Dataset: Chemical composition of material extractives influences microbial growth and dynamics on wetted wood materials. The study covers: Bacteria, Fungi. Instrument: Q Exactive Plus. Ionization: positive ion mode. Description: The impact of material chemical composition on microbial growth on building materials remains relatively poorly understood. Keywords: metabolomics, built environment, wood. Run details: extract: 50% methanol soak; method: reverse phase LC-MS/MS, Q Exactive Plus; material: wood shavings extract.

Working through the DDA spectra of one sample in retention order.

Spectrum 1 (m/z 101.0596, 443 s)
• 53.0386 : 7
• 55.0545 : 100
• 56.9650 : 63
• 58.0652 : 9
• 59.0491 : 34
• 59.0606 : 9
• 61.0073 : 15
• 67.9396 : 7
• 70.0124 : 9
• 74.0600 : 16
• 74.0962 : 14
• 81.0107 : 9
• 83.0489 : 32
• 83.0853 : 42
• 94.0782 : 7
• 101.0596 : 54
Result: The ion is C5H9O2+. May be an in-source fragment. Estimated probability 1.00.
Annotated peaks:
  53.0386 C4H5+ (CH4O2 lost)
  55.0545 C4H7+ (CH2O2 lost)
  59.0491 C3H7O+ (C2H2O lost)
  83.0489 C5H7O+ (H2O lost)
  101.0596 C5H9O2+ (precursor)

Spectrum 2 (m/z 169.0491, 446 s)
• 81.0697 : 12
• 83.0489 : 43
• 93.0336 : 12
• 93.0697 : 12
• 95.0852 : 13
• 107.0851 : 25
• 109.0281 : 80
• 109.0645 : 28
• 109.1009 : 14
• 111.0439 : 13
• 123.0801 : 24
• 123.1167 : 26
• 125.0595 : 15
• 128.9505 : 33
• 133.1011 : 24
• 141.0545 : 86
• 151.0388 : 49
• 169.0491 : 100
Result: The ion is C8H9O4+. Estimated probability 1.00.
Annotated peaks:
  81.0697 C6H9+ (C2O4 lost)
  83.0489 C5H7O+ (C3H2O3 lost)
  93.0336 C6H5O+ (C2H4O3 lost)
  109.0281 C6H5O2+ (C2H4O2 lost)
  111.0439 C6H7O2+ (C2H2O2 lost)
  125.0595 C7H9O2+ (CO2 lost)
  141.0545 C7H9O3+ (CO lost)
  151.0388 C8H7O3+ (H2O lost)
  169.0491 C8H9O4+ (precursor)

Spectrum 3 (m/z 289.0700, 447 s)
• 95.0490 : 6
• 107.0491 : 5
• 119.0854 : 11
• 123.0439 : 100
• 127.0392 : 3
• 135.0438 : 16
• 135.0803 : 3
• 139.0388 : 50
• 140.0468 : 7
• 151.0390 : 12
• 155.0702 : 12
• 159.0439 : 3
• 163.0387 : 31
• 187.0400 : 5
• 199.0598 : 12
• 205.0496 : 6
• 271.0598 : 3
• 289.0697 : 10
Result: Likely formula C15H12O6 ([M+H]+, ion C15H13O6+). Estimated probability 0.94.
Structure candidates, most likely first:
  O=C1Cc2c(O)cc(O)cc2OC1c1ccc(O)c(O)c1 as [M+H]+ (0.05)
  Leucocyanidin, Oc1cc(O)c2c(c1)OC(c1ccc(O)c(O)c1)C(O)C2O as [M+H-H2O]+ (0.05)
  other (0.90)
Annotated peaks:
  95.0490 C6H7O+
  107.0491 C7H7O+
  123.0439 C7H7O2+
  135.0438 C8H7O2+
  139.0388 C7H7O3+
  151.0390 C8H7O3+
  163.0387 C9H7O3+
  205.0496 C11H9O4+ (C4H4O2 lost)
  289.0697 C15H13O6+ (precursor)

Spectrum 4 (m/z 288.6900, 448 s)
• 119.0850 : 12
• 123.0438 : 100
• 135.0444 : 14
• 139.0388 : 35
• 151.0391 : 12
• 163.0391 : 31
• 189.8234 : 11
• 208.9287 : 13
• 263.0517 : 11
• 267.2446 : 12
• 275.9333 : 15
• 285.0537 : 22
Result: No confident match or formula.

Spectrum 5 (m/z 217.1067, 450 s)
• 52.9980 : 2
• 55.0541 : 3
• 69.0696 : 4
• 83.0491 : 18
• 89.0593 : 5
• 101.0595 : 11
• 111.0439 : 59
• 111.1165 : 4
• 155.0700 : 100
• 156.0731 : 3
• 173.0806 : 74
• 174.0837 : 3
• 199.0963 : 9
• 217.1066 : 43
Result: The ion is C10H17O5+. Estimated probability 0.99.
Annotated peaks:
  83.0491 C5H7O+
  89.0593 C4H9O2+
  101.0595 C5H9O2+
  111.0439 C6H7O2+
  155.0700 C8H11O3+ (C2H6O2 lost)
  173.0806 C8H13O4+ (C2H4O lost)
  199.0963 C10H15O4+ (H2O lost)
  217.1066 C10H17O5+ (precursor)

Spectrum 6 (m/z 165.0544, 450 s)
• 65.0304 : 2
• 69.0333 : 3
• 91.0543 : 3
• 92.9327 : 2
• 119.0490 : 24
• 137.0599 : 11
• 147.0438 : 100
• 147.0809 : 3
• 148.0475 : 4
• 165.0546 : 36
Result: The ion is C9H9O3+. Likely class: Cinnamic acids and derivatives. Estimated probability 1.00.
Annotated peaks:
  119.0490 C8H7O+ (CH2O2 lost)
  137.0599 C8H9O2+ (CO lost)
  147.0438 C9H7O2+ (H2O lost)
  165.0546 C9H9O3+ (precursor)

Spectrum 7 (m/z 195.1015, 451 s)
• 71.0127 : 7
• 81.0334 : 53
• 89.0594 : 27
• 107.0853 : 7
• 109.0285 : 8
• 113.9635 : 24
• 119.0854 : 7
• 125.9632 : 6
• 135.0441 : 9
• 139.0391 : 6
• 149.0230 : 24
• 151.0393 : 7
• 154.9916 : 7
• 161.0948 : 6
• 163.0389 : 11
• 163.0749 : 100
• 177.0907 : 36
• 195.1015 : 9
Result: The ion is C11H15O3+. Estimated probability 1.00.
Annotated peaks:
  71.0127 C3H3O2+
  81.0334 C5H5O+
  107.0853 C8H11+ (C3H4O3 lost)
  109.0285 C6H5O2+ (C5H10O lost)
  119.0854 C9H11+ (C2H4O3 lost)
  135.0441 C8H7O2+ (C3H8O lost)
  139.0391 C7H7O3+ (C4H8 lost)
  151.0393 C8H7O3+ (C3H8 lost)
  163.0749 C10H11O2+ (CH4O lost)
  177.0907 C11H13O2+ (H2O lost)
  195.1015 C11H15O3+ (precursor)

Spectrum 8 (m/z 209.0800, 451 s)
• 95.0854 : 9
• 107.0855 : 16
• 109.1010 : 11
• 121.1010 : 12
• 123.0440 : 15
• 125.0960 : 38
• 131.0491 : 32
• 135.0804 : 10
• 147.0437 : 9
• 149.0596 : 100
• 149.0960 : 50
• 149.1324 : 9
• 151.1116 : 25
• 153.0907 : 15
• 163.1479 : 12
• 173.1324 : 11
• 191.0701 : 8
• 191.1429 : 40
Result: The ion is C11H13O4+. Estimated probability 1.00.
Structure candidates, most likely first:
  5-(3,4-Dihydroxybenzyl)-4,5-dihydrofuran-2(3H)-one, O=C1CCC(Cc2ccc(O)c(O)c2)O1 as [M+H]+ (0.16)
  3-(3,4-dihydroxyphenyl)prop-2-enyl acetate, CC(=O)OCC=Cc1ccc(O)c(O)c1 as [M+H]+ (0.07)
  4-Hydroxy-(3',4'-dihydroxyphenyl)-valeric acid, O=C(O)CCC(O)Cc1ccc(O)c(O)c1 as [M+H-H2O]+ (0.05)
  other (0.72)
Annotated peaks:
  95.0854 C7H11+
  107.0855 C8H11+
  109.1010 C8H13+ (C3O4 lost)
  121.1010 C9H13+ (C2O4 lost)
  123.0440 C7H7O2+ (C4H6O2 lost)
  125.0960 C8H13O+ (C3O3 lost)
  131.0491 C9H7O+ (C2H6O3 lost)
  135.0804 C9H11O+ (C2H2O3 lost)
  147.0437 C9H7O2+ (C2H6O2 lost)
  149.0596 C9H9O2+ (C2H4O2 lost)
  153.0907 C9H13O2+ (C2O2 lost)
  191.0701 C11H11O3+ (H2O lost)

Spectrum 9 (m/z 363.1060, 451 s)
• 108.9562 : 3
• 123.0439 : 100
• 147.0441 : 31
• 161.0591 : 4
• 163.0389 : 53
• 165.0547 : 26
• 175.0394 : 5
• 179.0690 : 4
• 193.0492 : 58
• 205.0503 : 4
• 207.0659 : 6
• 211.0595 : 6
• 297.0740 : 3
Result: The ion is C18H19O8+. Estimated probability 1.00.
Annotated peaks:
  123.0439 C7H7O2+
  147.0441 C9H7O2+
  161.0591 C10H9O2+
  163.0389 C9H7O3+
  165.0547 C9H9O3+
  175.0394 C10H7O3+
  193.0492 C10H9O4+
  207.0659 C11H11O4+
  211.0595 C10H11O5+

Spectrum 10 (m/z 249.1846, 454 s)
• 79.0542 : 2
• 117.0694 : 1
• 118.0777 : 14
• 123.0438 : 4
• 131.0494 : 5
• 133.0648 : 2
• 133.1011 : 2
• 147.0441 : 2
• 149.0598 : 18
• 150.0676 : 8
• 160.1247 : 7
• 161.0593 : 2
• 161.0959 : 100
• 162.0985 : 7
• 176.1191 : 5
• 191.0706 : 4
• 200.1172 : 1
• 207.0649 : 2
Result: The ion is C16H25O2+. May be an in-source fragment. Estimated probability 0.98.
Annotated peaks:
  118.0777 C9H10+•
  123.0438 C7H7O2+
  131.0494 C9H7O+
  149.0598 C9H9O2+
  161.0959 C11H13O+ (C5H12O lost)

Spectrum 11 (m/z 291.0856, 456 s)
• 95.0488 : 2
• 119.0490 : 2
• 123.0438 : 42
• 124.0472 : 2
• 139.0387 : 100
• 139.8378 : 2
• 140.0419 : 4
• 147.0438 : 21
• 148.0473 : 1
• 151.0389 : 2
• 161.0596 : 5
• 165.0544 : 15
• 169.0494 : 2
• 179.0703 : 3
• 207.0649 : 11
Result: C15H14O6, seen as [M+H]+. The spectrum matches epicatechin, C1c2c(O)cc(O)cc2OC(c2ccc(O)c(O)c2)C1O (MSI level 2). Could also be 3`,4,4`,5,7-Pentahydroxyflavan (Oc1cc(O)c2c(c1)OC(c1ccc(O)c(O)c1)CC2O). Compound class: Phenylpropanoids and polyketides / Flavonoids.
Annotated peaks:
  95.0488 C6H7O+
  119.0490 C8H7O+
  123.0438 C7H7O2+
  139.0387 C7H7O3+
  147.0438 C9H7O2+
  151.0389 C8H7O3+
  161.0596 C10H9O2+
  165.0544 C9H9O3+
  169.0494 C8H9O4+
  179.0703 C10H11O3+
  207.0649 C11H11O4+ (C4H4O2 lost)

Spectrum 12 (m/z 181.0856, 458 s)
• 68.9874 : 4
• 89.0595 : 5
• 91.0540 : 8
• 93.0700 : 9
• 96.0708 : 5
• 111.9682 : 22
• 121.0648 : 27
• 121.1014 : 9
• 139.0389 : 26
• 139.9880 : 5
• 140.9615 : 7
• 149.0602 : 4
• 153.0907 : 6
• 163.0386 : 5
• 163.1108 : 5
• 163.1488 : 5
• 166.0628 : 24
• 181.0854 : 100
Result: The ion is C10H13O3+. Estimated probability 1.00.
Annotated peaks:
  89.0595 C4H9O2+ (C6H4O lost)
  91.0540 C7H7+ (C3H6O3 lost)
  93.0700 C7H9+ (C3H4O3 lost)
  121.0648 C8H9O+ (C2H4O2 lost)
  139.0389 C7H7O3+ (C3H6 lost)
  149.0602 C9H9O2+ (CH4O lost)
  153.0907 C9H13O2+ (CO lost)
  166.0628 C9H10O3+•
  181.0854 C10H13O3+ (precursor)

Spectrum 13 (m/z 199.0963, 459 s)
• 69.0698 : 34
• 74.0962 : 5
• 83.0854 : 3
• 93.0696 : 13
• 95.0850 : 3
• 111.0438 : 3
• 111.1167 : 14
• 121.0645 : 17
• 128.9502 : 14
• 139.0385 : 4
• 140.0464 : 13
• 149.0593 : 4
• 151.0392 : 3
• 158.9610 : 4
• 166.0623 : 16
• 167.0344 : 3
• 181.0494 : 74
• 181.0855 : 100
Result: Likely formula C10H14O4 ([M+H]+, ion C10H15O4+). Estimated probability 0.92.
Annotated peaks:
  69.0698 C5H9+
  93.0696 C7H9+
  111.1167 C8H15+ (C2O4 lost)
  121.0645 C8H9O+ (C2H6O3 lost)
  139.0385 C7H7O3+ (C3H8O lost)
  140.0464 C7H8O3+•
  149.0593 C9H9O2+ (CH6O2 lost)
  166.0623 C9H10O3+•
  181.0855 C10H13O3+ (H2O lost)

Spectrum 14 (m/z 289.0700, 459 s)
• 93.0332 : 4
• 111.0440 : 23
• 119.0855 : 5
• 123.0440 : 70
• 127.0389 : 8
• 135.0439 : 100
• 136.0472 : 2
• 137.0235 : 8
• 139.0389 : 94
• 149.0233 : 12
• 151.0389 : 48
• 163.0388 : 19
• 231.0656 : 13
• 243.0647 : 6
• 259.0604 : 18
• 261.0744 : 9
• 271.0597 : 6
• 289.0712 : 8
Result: Level 3: related to the [M+H]+ ion of Dihydrodaidzein, O=C1c2ccc(O)cc2OCC1c1ccc(O)cc1, with +O2 (+31.9898 Da). Likely C15H12O6, observed as [M+H]+. Treat the relationship as a lead only.
Annotated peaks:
  111.0440 C6H7O2+
  123.0440 C7H7O2+
  127.0389 C6H7O3+
  135.0439 C8H7O2+
  137.0235 C7H5O3+
  139.0389 C7H7O3+
  151.0389 C8H7O3+
  163.0388 C9H7O3+
  231.0656 C13H11O4+ (C2H2O2 lost)
  243.0647 C14H11O4+ (CH2O2 lost)
  259.0604 C14H11O5+ (CH2O lost)
  261.0744 C14H13O5+ (CO lost)
  271.0597 C15H11O5+ (H2O lost)
  289.0712 C15H13O6+ (precursor)

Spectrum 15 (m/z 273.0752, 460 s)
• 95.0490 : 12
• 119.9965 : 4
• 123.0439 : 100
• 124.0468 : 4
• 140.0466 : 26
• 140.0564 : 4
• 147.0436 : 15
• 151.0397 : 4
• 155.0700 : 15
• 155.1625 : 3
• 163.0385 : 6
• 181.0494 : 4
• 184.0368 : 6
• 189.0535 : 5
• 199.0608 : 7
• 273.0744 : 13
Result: The ion is C15H13O5+. Estimated probability 0.95.
Structure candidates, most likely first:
  epicatechin, Oc1cc(O)c2c(c1)OC(c1ccc(O)c(O)c1)C(O)C2 as [M+H-H2O]+ (0.11)
  Oc1ccc2c(c1)OCC1c3c(O)cc(O)cc3OC21 as [M+H]+ (in silico) (0.05)
  other (0.84)
Annotated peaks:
  95.0490 C6H7O+
  123.0439 C7H7O2+
  140.0466 C7H8O3+•
  147.0436 C9H7O2+
  163.0385 C9H7O3+
  181.0494 C9H9O4+ (C6H4O lost)
  189.0535 C11H9O3+ (C4H4O2 lost)
  273.0744 C15H13O5+ (precursor)

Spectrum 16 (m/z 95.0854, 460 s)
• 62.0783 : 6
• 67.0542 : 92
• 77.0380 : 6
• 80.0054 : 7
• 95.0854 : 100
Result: The ion is C7H11+. May be an in-source fragment. Estimated probability 0.99.
Annotated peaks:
  67.0542 C5H7+ (C2H4 lost)
  95.0854 C7H11+ (precursor)

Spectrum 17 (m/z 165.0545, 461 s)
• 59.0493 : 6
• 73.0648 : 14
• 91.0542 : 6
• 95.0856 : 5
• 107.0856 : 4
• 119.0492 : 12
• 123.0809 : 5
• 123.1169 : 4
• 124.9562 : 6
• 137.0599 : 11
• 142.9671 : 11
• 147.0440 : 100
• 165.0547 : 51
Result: The ion is C9H9O3+. Estimated probability 1.00.
Annotated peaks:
  91.0542 C7H7+ (C2H2O3 lost)
  119.0492 C8H7O+ (CH2O2 lost)
  137.0599 C8H9O2+ (CO lost)
  147.0440 C9H7O2+ (H2O lost)
  165.0547 C9H9O3+ (precursor)

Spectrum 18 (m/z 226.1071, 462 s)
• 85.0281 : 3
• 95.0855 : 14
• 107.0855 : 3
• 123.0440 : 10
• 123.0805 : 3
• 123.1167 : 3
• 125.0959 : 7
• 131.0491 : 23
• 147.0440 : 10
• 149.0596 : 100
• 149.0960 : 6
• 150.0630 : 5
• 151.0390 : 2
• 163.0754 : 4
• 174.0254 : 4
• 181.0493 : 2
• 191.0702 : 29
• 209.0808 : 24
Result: The ion is C11H16NO4+. Likely class: Phenols. Estimated probability 1.00.
Annotated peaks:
  95.0855 C7H11+
  123.0440 C7H7O2+
  125.0959 C8H13O+
  131.0491 C9H7O+ (C2H9NO3 lost)
  147.0440 C9H7O2+ (C2H9NO2 lost)
  149.0596 C9H9O2+ (C2H7NO2 lost)
  149.0960 C10H13O+ (CH3NO3 lost)
  191.0702 C11H11O3+ (H2O + NH3 lost)
  209.0808 C11H13O4+ (NH3 lost)

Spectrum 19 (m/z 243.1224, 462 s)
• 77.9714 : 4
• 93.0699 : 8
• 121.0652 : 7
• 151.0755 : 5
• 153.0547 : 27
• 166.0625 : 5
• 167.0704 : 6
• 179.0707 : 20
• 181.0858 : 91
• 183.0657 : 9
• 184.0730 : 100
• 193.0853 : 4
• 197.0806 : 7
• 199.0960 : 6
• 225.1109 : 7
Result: Formula only (level 4): C12H18O5, [M+H]+.
Annotated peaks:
  93.0699 C7H9+
  121.0652 C8H9O+
  151.0755 C9H11O2+ (C3H8O3 lost)
  153.0547 C8H9O3+ (C4H10O2 lost)
  167.0704 C9H11O3+ (C3H8O2 lost)
  179.0707 C10H11O3+ (C2H8O2 lost)
  181.0858 C10H13O3+ (C2H6O2 lost)
  183.0657 C9H11O4+ (C3H8O lost)
  184.0730 C9H12O4+•
  193.0853 C11H13O3+ (CH6O2 lost)
  197.0806 C10H13O4+ (C2H6O lost)
  199.0960 C10H15O4+ (C2H4O lost)
  225.1109 C12H17O4+ (H2O lost)

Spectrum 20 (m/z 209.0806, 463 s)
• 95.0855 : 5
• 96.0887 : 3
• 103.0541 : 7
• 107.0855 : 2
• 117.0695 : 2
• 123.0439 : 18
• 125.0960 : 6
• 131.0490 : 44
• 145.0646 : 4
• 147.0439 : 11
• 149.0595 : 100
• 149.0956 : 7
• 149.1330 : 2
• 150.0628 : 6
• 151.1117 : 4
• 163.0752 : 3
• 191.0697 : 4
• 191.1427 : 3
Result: The ion is C11H13O4+. Estimated probability 1.00.
Annotated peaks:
  95.0855 C7H11+
  103.0541 C8H7+
  123.0439 C7H7O2+ (C4H6O2 lost)
  125.0960 C8H13O+ (C3O3 lost)
  131.0490 C9H7O+ (C2H6O3 lost)
  145.0646 C10H9O+ (CH2O2 + H2O lost)
  147.0439 C9H7O2+ (C2H6O2 lost)
  149.0595 C9H9O2+ (C2H4O2 lost)
  191.0697 C11H11O3+ (H2O lost)
